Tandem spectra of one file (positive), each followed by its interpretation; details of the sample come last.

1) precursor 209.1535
strong (>30%): 123.081 [C8H11O+ (loss of C5H10O)] 151.112 [C10H15O+ (loss of C3H6O)] 177.055 209.154 [C13H21O2+ (precursor)]
medium (5-30%): 93.070 [C7H9+] 107.086 [C8H11+] 109.101 [C8H13+] 121.101 135.080 [C9H11O+ (loss of C4H10O)] 149.096 [C10H13O+ (loss of C3H8O)] 149.132 [C11H17+ (loss of C2H4O2)] 191.143 [C13H19O+ (loss of H2O)] 191.163 191.179
Interpretation: Composition C13H21O2+; not identified further. tR 12.4 min.

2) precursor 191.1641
strong (>30%): 59.049 [C3H7O+] 191.163 [C10H23O3+ (precursor)]
medium (5-30%): 57.070 [C4H9+] 85.101 [C6H13+] 89.060 [C4H9O2+] 107.086 [C8H11+ (loss of C2H12O3)] 121.101 131.086 135.080 135.117 145.065 145.101 173.060 173.096
Interpretation: Ion C10H23O3+, likely [M+H]+ of C10H22O3; structure open. Class: Organooxygen compounds. tR 12.1 min.

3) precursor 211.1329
strong (>30%): 95.086 [C7H11+] 105.034 [C7H5O+] 125.060 [C7H9O2+ (loss of C5H10O)] 175.112 [C12H15O+ (loss of 2 H2O)] 193.122 [C12H17O2+ (loss of H2O)] 211.133 [C12H19O3+ (precursor)]
medium (5-30%): 109.101 [C8H13+] 123.080 [C8H11O+ (loss of C4H8O2)] 133.101 [C10H13+ (loss of C2H6O3)] 135.081 [C9H11O+ (loss of C3H8O2)] 147.117 [C11H15+ (loss of CH2O2 + H2O)] 165.091 [C10H13O2+ (loss of C2H6O)] 165.127 [C11H17O+ (loss of CH2O2)] 193.086
Interpretation: Ion C12H19O3+, likely [M+H]+ of C12H18O3; structure open. tR 12.2 min.

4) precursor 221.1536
strong (>30%): 57.070 [C4H9+] 109.101 [C8H13+] 111.080 [C7H11O+] 137.096 [C9H13O+ (loss of C5H8O)] 153.091 [C9H13O2+ (loss of C5H8)] 161.096 [C11H13O+ (loss of C3H8O)] 165.091 [C10H13O2+ (loss of C4H8)] 175.148 [C13H19+ (loss of CH2O2)] 193.159 [C13H21O+ (loss of CO)] 221.154 [C14H21O2+ (precursor)]
medium (5-30%): 121.065 [C8H9O+] 133.101 [C10H13+ (loss of C4H8O2)] 203.143 [C14H19O+ (loss of H2O)] 203.180
Interpretation: Ion C14H21O2+, likely [M+H]+ of C14H20O2; structure open. tR 12.5 min.
Possible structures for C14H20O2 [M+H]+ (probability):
- 0.09 2,6-Di-tert-butyl-1,4-benzoquinone, CC(C)(C)C1=CC(=O)C=C(C(C)(C)C)C1=O
- 0.04 3,5-Di-tert-butyl-o-benzoquinone, CC(C)(C)C1=CC(=O)C(=O)C(C(C)(C)C)=C1
- 0.04 CC(C)(C)C1=CC(=O)C(C(C)(C)C)=CC1=O
- 0.83 other

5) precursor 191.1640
strong (>30%): 59.049 [C3H7O+]
medium (5-30%): 57.070 [C4H9+] 73.028 [C3H5O2+] 85.101 [C6H13+] 89.060 [C4H9O2+] 107.086 [C8H11+ (loss of C2H12O3)] 121.101 135.081 135.117 145.065 145.101 173.060 173.096 191.163 [C10H23O3+ (precursor)]
Interpretation: Ion C10H23O3+, likely [M+H]+ of C10H22O3; structure open. Class: Organooxygen compounds. tR 12.5 min.

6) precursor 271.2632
strong (>30%): 229.217 [C14H29O2+ (loss of C3H6)] 271.263 [C17H35O2+ (precursor)]
medium (5-30%): 57.070 [C4H9+] 71.086 [C5H11+] 81.070 [C6H9+] 85.101 [C6H13+] 95.086 [C7H11+] 97.065 [C6H9O+] 97.101 [C7H13+] 103.076 [C5H11O2+] 117.091 [C6H13O2+] 121.101 125.096 [C8H13O+] 253.158
Interpretation: Ion C17H35O2+, likely [M+H]+ of C17H34O2; structure open. tR 12.1 min.

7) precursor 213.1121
strong (>30%): 69.070 [C5H9+] 83.086 [C6H11+] 107.086 [C8H11+] 111.081 [C7H11O+] 121.101 125.096 [C8H13O+ (loss of C3H4O3)] 135.081 [C9H11O+ (loss of C2H6O3)] 149.096 [C10H13O+ (loss of CH2O2 + H2O)] 153.091 [C9H13O2+ (loss of C2H4O2)] 167.107 [C10H15O2+ (loss of CH2O2)] 177.091 [C11H13O2+ (loss of 2 H2O)] 181.086 [C10H13O3+ (loss of CH4O)] 195.102 [C11H15O3+ (loss of H2O)] 195.138
Interpretation: Composition C11H17O4+; not identified further. tR 12.1 min.

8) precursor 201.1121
strong (>30%): 81.070 [C6H9+] 95.086 [C7H11+] 101.060 [C5H9O2+] 111.044 [C6H7O2+ (loss of C4H10O2)] 123.080 [C8H11O+ (loss of C2H6O3)] 129.055 [C6H9O3+ (loss of C4H8O)] 137.096 [C9H13O+ (loss of CH2O2 + H2O)] 141.091 [C8H13O2+ (loss of C2H4O2)] 151.075 [C9H11O2+ (loss of CH6O2)] 155.107 [C9H15O2+ (loss of CH2O2)]
medium (5-30%): 57.070 [C4H9+] 83.049 [C5H7O+] 147.065 [C6H11O4+ (loss of C4H6)] 183.102 [C10H15O3+ (loss of H2O)]
Interpretation: Composition C10H17O4+; not identified further. tR 12.5 min.

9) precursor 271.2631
strong (>30%): 229.216 [C14H29O2+ (loss of C3H6)] 271.263 [C17H35O2+ (precursor)]
medium (5-30%): 57.070 [C4H9+] 69.070 [C5H9+] 71.086 [C5H11+] 85.101 [C6H13+] 97.101 [C7H13+] 103.075 [C5H11O2+] 109.101 [C8H13+] 117.091 [C6H13O2+] 133.101 137.096 147.080 253.143
Interpretation: Ion C17H35O2+, likely [M+H]+ of C17H34O2; structure open. Class: Fatty Acyls. tR 12.5 min.

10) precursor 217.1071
strong (>30%): 111.044 [C6H7O2+] 111.117 [C8H15+] 155.070 [C8H11O3+ (loss of C2H6O2)] 173.081 [C8H13O4+ (loss of C2H4O)] 217.107 [C10H17O5+ (precursor)]
medium (5-30%): 69.070 [C5H9+] 83.049 [C5H7O+] 89.060 [C4H9O2+] 101.060 [C5H9O2+] 129.055 [C6H9O3+ (loss of C4H8O2)] 139.075 [C8H11O2+ (loss of C2H6O3)] 167.070 [C9H11O3+ (loss of CH6O2)] 175.076 199.097 [C10H15O4+ (loss of H2O)]
Interpretation: Tentative composition C10H17O5+. tR 12.2 min.

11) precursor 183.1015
strong (>30%): 105.034 [C7H5O+ (loss of C3H10O2)]
medium (5-30%): 81.070 [C6H9+] 95.086 [C7H11+ (loss of C3H4O3)] 98.984 99.044 [C5H7O2+ (loss of C5H8O)] 109.101 [C8H13+ (loss of C2H2O3)] 123.080 [C8H11O+ (loss of C2H4O2)] 123.117 137.096 [C9H13O+ (loss of CH2O2)] 137.133 155.107 [C9H15O2+ (loss of CO)] 165.091 [C10H13O2+ (loss of H2O)] 165.127 183.101 [C10H15O3+ (precursor)]
Interpretation: Ion C10H15O3+, likely [M+H]+ of C10H14O3; structure open. tR 12.4 min.

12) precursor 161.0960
strong (>30%): 161.096 [C11H13O+ (precursor)]
medium (5-30%): 87.044 101.060 105.070 [C8H9+ (loss of C3H4O)] 129.055 133.065 [C9H9O+ (loss of C2H4)] 133.101 [C10H13+ (loss of CO)] 143.086 [C11H11+ (loss of H2O)]
weak (<5%): 59.049 [C3H7O+] 83.086 97.101 117.070 [C9H9+ (loss of C2H4O)] 119.086 [C9H11+ (loss of C2H2O)] 125.096
Interpretation: Composition C11H13O+; not identified further. tR 12.1 min.

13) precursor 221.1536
strong (>30%): 111.080 [C7H11O+] 137.096 [C9H13O+ (loss of C5H8O)] 153.091 [C9H13O2+ (loss of C5H8)] 161.096 [C11H13O+ (loss of C3H8O)] 165.091 [C10H13O2+ (loss of C4H8)] 175.148 [C13H19+ (loss of CH2O2)] 193.159 [C13H21O+ (loss of CO)] 221.154 [C14H21O2+ (precursor)]
medium (5-30%): 57.070 [C4H9+] 109.101 [C8H13+] 119.086 [C9H11+] 121.065 [C8H9O+] 133.101 [C10H13+ (loss of C4H8O2)] 179.107 [C11H15O2+ (loss of C3H6)]
Interpretation: Ion C14H21O2+, likely [M+H]+ of C14H20O2; structure open. tR 12.1 min.
Possible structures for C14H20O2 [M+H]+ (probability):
- 0.16 2,6-Di-tert-butyl-1,4-benzoquinone, CC(C)(C)C1=CC(=O)C=C(C(C)(C)C)C1=O
- 0.07 3,5-Di-tert-butyl-o-benzoquinone, CC(C)(C)C1=CC(=O)C(=O)C(C(C)(C)C)=C1
- 0.05 CC(C)(C)C1=CC(=O)C(C(C)(C)C)=CC1=O
- 0.72 other

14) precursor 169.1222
strong (>30%): 81.070 [C6H9+ (loss of C4H8O2)] 93.070 [C7H9+ (loss of C3H8O2)] 95.086 [C7H11+ (loss of C3H6O2)] 107.086 [C8H11+ (loss of C2H6O2)] 109.065 [C7H9O+ (loss of C3H8O)] 109.101 [C8H13+ (loss of C2H4O2)] 123.117 [C9H15+ (loss of CH2O2)] 151.112 [C10H15O+ (loss of H2O)] 169.122 [C10H17O2+ (precursor)]
medium (5-30%): 67.054 [C5H7+] 113.060 [C6H9O2+ (loss of C4H8)] 123.081 [C8H11O+ (loss of C2H6O)] 133.101 [C10H13+ (loss of 2 H2O)] 151.075
Interpretation: Composition C10H17O2+; not identified further. tR 12.6 min.

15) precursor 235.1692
strong (>30%): 235.169 [C15H23O2+ (precursor)]
medium (5-30%): 101.060 [C5H9O2+] 179.107 [C11H15O2+ (loss of C4H8)] 217.195
weak (<5%): 57.070 [C4H9+] 95.086 [C7H11+] 109.101 [C8H13+] 123.044 [C7H7O2+] 147.117 [C11H15+ (loss of C4H8O2)] 175.112 [C12H15O+ (loss of C3H8O)] 175.148 [C13H19+ (loss of C2H4O2)] 177.164 [C13H21+ (loss of C2H2O2)] 193.122 [C12H17O2+ (loss of C3H6)] 217.123
Interpretation: Ion C15H23O2+, likely [M+H]+ of C15H22O2; structure open. tR 12.5 min.

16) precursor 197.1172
strong (>30%): 135.117 [C10H15+ (loss of CH2O3)] 179.107 [C11H15O2+ (loss of H2O)] 197.117 [C11H17O3+ (precursor)]
medium (5-30%): 107.086 [C8H11+ (loss of C3H6O3)] 133.101 [C10H13+ (loss of CH2O2 + H2O)] 161.096 [C11H13O+ (loss of 2 H2O)]
weak (<5%): 93.070 [C7H9+] 151.112 [C10H15O+ (loss of CH2O2)]
Interpretation: Putatively Loliolide (C11H16O3, [M+H]+): CC1(C)CC(O)CC2(C)OC(=O)C=C12. (Organoheterocyclic compounds / Benzofurans). tR 12.6 min.

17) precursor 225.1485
strong (>30%): 121.101 149.096 [C10H13O+ (loss of C3H8O2)] 179.107 [C11H15O2+ (loss of C2H6O)] 179.143 [C12H19O+ (loss of CH2O2)] 189.127 [C13H17O+ (loss of 2 H2O)] 207.138 [C13H19O2+ (loss of H2O)] 225.149 [C13H21O3+ (precursor)]
medium (5-30%): 95.086 [C7H11+] 109.101 [C8H13+] 119.086 [C9H11+] 123.081 [C8H11O+] 133.065 147.117 [C11H15+ (loss of C2H6O3)] 161.133 [C12H17+ (loss of CH2O2 + H2O)]
Interpretation: Ion C13H21O3+, likely [M+H]+ of C13H20O3; structure open. tR 12.2 min.

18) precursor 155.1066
strong (>30%): 67.054 [C5H7+ (loss of C4H8O2)] 81.070 [C6H9+ (loss of C3H6O2)] 95.086 [C7H11+ (loss of C2H4O2)] 109.101 [C8H13+ (loss of CH2O2)] 137.096 [C9H13O+ (loss of H2O)] 155.107 [C9H15O2+ (precursor)]
medium (5-30%): 71.049 [C4H7O+ (loss of C5H8O)] 93.070 [C7H9+ (loss of C2H6O2)] 95.049 [C6H7O+ (loss of C3H8O)] 97.065 [C6H9O+ (loss of C3H6O)] 99.044 [C5H7O2+ (loss of C4H8)] 109.065 [C7H9O+ (loss of C2H6O)] 119.086 [C9H11+ (loss of 2 H2O)] 137.133
Interpretation: Composition C9H15O2+; not identified further. May be an in-source fragment. tR 12.4 min.

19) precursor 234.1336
strong (>30%): 139.075 [C8H11O2+ (loss of C2H9NO3)] 167.070 [C9H11O3+ (loss of CH9NO2)] 199.097 [C10H15O4+ (loss of H2O + NH3)]
medium (5-30%): 93.070 [C7H9+] 111.080 [C7H11O+] 155.070 [C8H11O3+ (loss of C2H9NO2)] 171.102 [C9H15O3+ (loss of CH5NO2)] 173.081 [C8H13O4+ (loss of C2H7NO)] 185.081 [C9H13O4+ (loss of CH7NO)] 217.107 [C10H17O5+ (loss of NH3)]
Interpretation: Composition C10H20NO5+; not identified further. tR 12.2 min.

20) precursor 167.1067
strong (>30%): 121.101 139.075 [C8H11O2+ (loss of C2H4)] 149.096 [C10H13O+ (loss of H2O)] 167.107 [C10H15O2+ (precursor)]
medium (5-30%): 93.070 [C7H9+ (loss of C3H6O2)] 105.034 [C7H5O+ (loss of C3H10O)] 107.086 [C8H11+ (loss of C2H4O2)] 109.065 [C7H9O+ (loss of C3H6O)] 111.021 111.044 [C6H7O2+ (loss of C4H8)] 111.081 [C7H11O+ (loss of C3H4O)] 125.060 [C7H9O2+ (loss of C3H6)] 131.086 [C10H11+ (loss of 2 H2O)] 149.133
Interpretation: Composition C10H15O2+; not identified further. tR 12.3 min.

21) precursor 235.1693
strong (>30%): 235.169 [C15H23O2+ (precursor)]
medium (5-30%): 101.060 [C5H9O2+] 179.107 [C11H15O2+ (loss of C4H8)] 217.195
weak (<5%): 57.070 [C4H9+] 95.086 [C7H11+] 109.101 [C8H13+] 123.044 [C7H7O2+] 175.112 [C12H15O+ (loss of C3H8O)] 175.148 [C13H19+ (loss of C2H4O2)] 177.164 [C13H21+ (loss of C2H2O2)] 189.164 [C14H21+ (loss of CH2O2)] 193.122 [C12H17O2+ (loss of C3H6)] 218.111
Interpretation: Ion C15H23O2+, likely [M+H]+ of C15H22O2; structure open. tR 12.1 min.

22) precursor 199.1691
strong (>30%): 69.070 [C5H9+] 111.117 [C8H15+ (loss of C4H8O2)]
medium (5-30%): 55.055 [C4H7+] 83.086 [C6H11+] 97.065 [C6H9O+] 107.086 [C8H11+ (loss of C4H12O2)] 111.080 [C7H11O+ (loss of C5H12O)] 121.101 139.075 153.091 163.148 [C12H19+ (loss of 2 H2O)] 181.086 181.122 199.169 [C12H23O2+ (precursor)]
Interpretation: Ion C12H23O2+, likely [M+H]+ of C12H22O2; structure open. tR 12.4 min.

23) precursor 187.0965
strong (>30%): 109.065 [C7H9O+ (loss of C2H6O3)] 109.101 [C8H13+ (loss of CH2O4)] 127.075 [C7H11O2+ (loss of C2H4O2)] 137.060 [C8H9O2+ (loss of CH6O2)] 173.118
medium (5-30%): 67.054 [C5H7+] 81.070 [C6H9+] 95.086 [C7H11+ (loss of C2H4O4)] 105.034 [C7H5O+ (loss of C2H10O3)] 123.117 127.112 141.091 [C8H13O2+ (loss of CH2O2)] 169.086 [C9H13O3+ (loss of H2O)] 187.097 [C9H15O4+ (precursor)]
Interpretation: Composition C9H15O4+; not identified further. tR 12.3 min.

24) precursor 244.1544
strong (>30%): 107.049 [C7H7O+] 111.044 [C6H7O2+] 135.117 [C10H15+] 145.101 [C11H13+ (loss of CH9NO4)] 163.112 [C11H15O+ (loss of CH7NO3)] 173.096 [C12H13O+ (loss of H9NO3)] 181.122 [C11H17O2+ (loss of CH5NO2)] 191.107 [C12H15O2+ (loss of 2 H2O + NH3)] 209.117 [C12H17O3+ (loss of H2O + NH3)] 226.144 [C12H20NO3+ (loss of H2O)] 227.128 [C12H19O4+ (loss of NH3)]
medium (5-30%): 97.065 [C6H9O+] 121.101 153.128 [C10H17O+ (loss of C2H5NO3)]
Interpretation: Composition C12H22NO4+; not identified further. tR 12.2 min.

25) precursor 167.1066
strong (>30%): 167.107 [C10H15O2+ (precursor)]
medium (5-30%): 93.070 [C7H9+ (loss of C3H6O2)] 97.028 [C5H5O2+ (loss of C5H10)] 107.086 [C8H11+ (loss of C2H4O2)] 109.065 [C7H9O+ (loss of C3H6O)] 111.021 121.101 123.081 [C8H11O+ (loss of C2H4O)] 125.096 [C8H13O+ (loss of C2H2O)] 139.075 [C8H11O2+ (loss of C2H4)] 139.112 [C9H15O+ (loss of CO)] 149.045 149.096 [C10H13O+ (loss of H2O)] 149.133
Interpretation: Composition C10H15O2+; not identified further. tR 12.6 min.

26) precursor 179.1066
strong (>30%): 161.096 [C11H13O+ (loss of H2O)] 179.107 [C11H15O2+ (precursor)]
medium (5-30%): 59.049 [C3H7O+] 105.034 [C7H5O+ (loss of C4H10O)] 105.070 [C8H9+ (loss of C3H6O2)] 107.086 [C8H11+ (loss of C3H4O2)] 109.101 [C8H13+ (loss of C3H2O2)] 119.086 [C9H11+ (loss of C2H4O2)] 121.065 [C8H9O+ (loss of C3H6O)] 123.117 [C9H15+ (loss of C2O2)] 133.101 [C10H13+ (loss of CH2O2)] 161.060 161.132 162.055
Interpretation: Composition C11H15O2+; not identified further. tR 12.2 min.

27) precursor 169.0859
strong (>30%): 81.070 [C6H9+ (loss of C3H4O3)] 95.086 [C7H11+ (loss of C2H2O3)] 107.086 [C8H11+ (loss of CH2O3)] 109.065 [C7H9O+ (loss of C2H4O2)] 109.101 123.117 151.112
medium (5-30%): 67.054 [C5H7+] 93.070 [C7H9+ (loss of C2H4O3)] 111.080 [C7H11O+ (loss of C2H2O2)] 123.080 [C8H11O+ (loss of CH2O2)] 133.101 151.075 [C9H11O2+ (loss of H2O)] 169.086 [C9H13O3+ (precursor)]
Interpretation: Composition C9H13O3+; not identified further. May be an in-source fragment. tR 12.6 min.

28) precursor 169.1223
strong (>30%): 81.070 [C6H9+ (loss of C4H8O2)] 107.086 [C8H11+ (loss of C2H6O2)] 109.065 [C7H9O+ (loss of C3H8O)] 109.101 [C8H13+ (loss of C2H4O2)] 123.117 [C9H15+ (loss of CH2O2)] 151.112 [C10H15O+ (loss of H2O)] 169.122 [C10H17O2+ (precursor)]
medium (5-30%): 93.070 [C7H9+ (loss of C3H8O2)] 95.086 [C7H11+ (loss of C3H6O2)] 111.080 [C7H11O+ (loss of C3H6O)] 123.081 [C8H11O+ (loss of C2H6O)] 127.112 [C8H15O+ (loss of C2H2O)] 133.101 [C10H13+ (loss of 2 H2O)] 151.075
Interpretation: Composition C10H17O2+; not identified further. tR 12.3 min.

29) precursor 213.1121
strong (>30%): 69.070 [C5H9+] 83.086 [C6H11+] 107.086 [C8H11+] 111.044 [C6H7O2+] 111.080 [C7H11O+] 135.081 [C9H11O+ (loss of C2H6O3)] 167.107 [C10H15O2+ (loss of CH2O2)] 195.138 213.112 [C11H17O4+ (precursor)]
medium (5-30%): 153.091 [C9H13O2+ (loss of C2H4O2)] 163.075 [C10H11O2+ (loss of CH6O2)] 177.164 181.086 [C10H13O3+ (loss of CH4O)] 195.102 [C11H15O3+ (loss of H2O)]
Interpretation: Composition C11H17O4+; not identified further. tR 12.5 min.

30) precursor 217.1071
strong (>30%): 111.044 [C6H7O2+] 111.117 [C8H15+] 155.070 [C8H11O3+ (loss of C2H6O2)] 173.081 [C8H13O4+ (loss of C2H4O)] 217.107 [C10H17O5+ (precursor)]
medium (5-30%): 55.055 [C4H7+] 69.070 [C5H9+] 83.049 [C5H7O+] 89.060 [C4H9O2+] 101.060 [C5H9O2+] 129.055 [C6H9O3+ (loss of C4H8O2)] 129.127 [C8H17O+ (loss of C2O4)] 139.076 [C8H11O2+ (loss of C2H6O3)] 199.096 [C10H15O4+ (loss of H2O)]
Interpretation: Tentative composition C10H17O5+. tR 12.5 min.

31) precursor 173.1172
strong (>30%): 67.054 [C5H7+] 95.086 [C7H11+ (loss of C2H6O3)] 109.101 [C8H13+ (loss of CH2O2 + H2O)] 113.060 [C6H9O2+ (loss of C3H8O)] 127.075 [C7H11O2+ (loss of C2H6O)] 155.107 [C9H15O2+ (loss of H2O)]
medium (5-30%): 71.049 [C4H7O+] 81.070 [C6H9+ (loss of C3H8O3)] 85.065 [C5H9O+ (loss of C4H8O2)] 95.049 [C6H7O+ (loss of C3H10O2)] 137.096 [C9H13O+ (loss of 2 H2O)] 149.961 155.070 167.972
Interpretation: Composition C9H17O3+; not identified further. tR 12.3 min.

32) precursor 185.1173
strong (>30%): 69.070 [C5H9+] 83.086 [C6H11+] 93.070 [C7H9+ (loss of C3H8O3)] 97.065 [C6H9O+ (loss of C4H8O2)] 97.101 [C7H13+ (loss of C3H4O3)] 107.086 [C8H11+ (loss of C2H6O3)] 121.101 125.096 [C8H13O+ (loss of C2H4O2)] 139.112 [C9H15O+ (loss of CH2O2)] 149.096 [C10H13O+ (loss of 2 H2O)] 149.133 167.107 [C10H15O2+ (loss of H2O)] 167.143 185.116 [C10H17O3+ (precursor)]
Interpretation: Ion C10H17O3+, likely [M+H]+ of C10H16O3; structure open. tR 12.3 min.

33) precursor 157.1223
strong (>30%): 69.070 [C5H9+ (loss of C4H8O2)] 81.070 [C6H9+ (loss of C3H8O2)] 83.086 [C6H11+ (loss of C3H6O2)] 93.070 [C7H9+ (loss of C2H8O2)] 95.086 [C7H11+ (loss of C2H6O2)] 97.065 [C6H9O+ (loss of C3H8O)] 97.101 [C7H13+ (loss of C2H4O2)] 111.080 [C7H11O+ (loss of C2H6O)] 111.117 [C8H15+ (loss of CH2O2)] 121.101 139.075 139.112 [C9H15O+ (loss of H2O)] 157.122 [C9H17O2+ (precursor)]
medium (5-30%): 55.055 [C4H7+]
Interpretation: Ion C9H17O2+, likely [M+H]+ of C9H16O2; structure open. Class: Lactones. tR 12.4 min.
Possible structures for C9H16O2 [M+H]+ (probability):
- 0.03 Hept-trans-2-en-1-yl acetate, CCCCC=CCOC(C)=O
- 0.03 hex-2-en-1-yl propanoate, CCCC=CCOC(=O)CC
- 0.03 Delta-nonalactone, CCCCC1CCCC(=O)O1
- 0.03 Allyl hexanoate, C=CCOC(=O)CCCCC
- 0.88 other

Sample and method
Source given for the study: environmental samples
Run details: method: laboratory 24; material: algae extract; extract: PPL solid-phase extraction
Title: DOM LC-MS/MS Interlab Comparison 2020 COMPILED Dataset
